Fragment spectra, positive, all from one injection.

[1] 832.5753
184.0721[7%] C9H12O4+•
185.0727[1%]
627.5368[1%] C41H71O4+
649.5177[9%]
670.6350[1%]
691.5805[1%] C43H80O4P+
691.6126[1%] C44H84O3P+
759.5817[1%]
773.5093[12%] C43H75NaO8P+ (C3H9N lost)
773.6498[1%]
774.6542[8%]
788.6121[1%]
795.6159[1%]
796.6528[1%]
829.8926[1%]
832.5827[100%] precursor
C46H84NNaO8P+; most likely C46H84NO8P as [M+Na]+. No structure assigned. Confidence 0.91. It comes off at 7.8 min.

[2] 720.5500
184.0723[17%] C5H15NO4P+
579.5337[100%] C37H71O4+
605.5547[2%]
Ion formula C39H79NO8P+; adduct and structure open. Confidence 1.00. It comes off at 7.8 min.

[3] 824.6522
184.0728[11%] C5H15NO4P+
341.3051[1%] C21H41O3+
627.5329[12%] C41H71O4+
641.5455[1%]
641.6005[1%]
683.6025[7%]
765.5574[1%]
765.5925[2%]
768.5543[7%]
824.6494[100%] precursor
Lipid: PC O-40:4 (C48H90NO7P, [M+H]+). It comes off at 7.8 min.

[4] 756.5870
184.0709[2%]
322.3463[1%]
335.3329[2%]
337.2731[20%] C21H37O3+
364.2560[1%]
365.3059[6%] C23H41O3+
367.3206[1%] C23H43O3+
390.2818[1%]
392.2940[4%]
393.3408[2%]
420.3235[13%] C22H47NO4P+
460.2835[2%] C23H43NO6P+
488.3055[1%]
597.5422[1%]
615.5671[9%]
697.4753[1%]
738.5696[1%]
756.5875[100%] precursor
Ion formula C43H83NO7P+; adduct and structure open. Confidence 1.00. It comes off at 7.9 min.

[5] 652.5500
127.1120[2%]
155.1425[2%]
263.2360[3%] C18H31O+
355.2843[65%] C21H39O4+
463.3784[62%] C29H51O4+
491.4097[56%] C31H55O4+
635.5269[1%]
652.5510[100%] precursor
triacylglycerol; TG 36:2; C39H70O6; [M+NH4]+. Sum composition; the individual chains are not resolved. It comes off at 7.9 min.

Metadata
Organism or sample type: Homo sapiens
Material: postmortem serum
Method: positive mode
Clinical group: control (non-SIDS death)
Title: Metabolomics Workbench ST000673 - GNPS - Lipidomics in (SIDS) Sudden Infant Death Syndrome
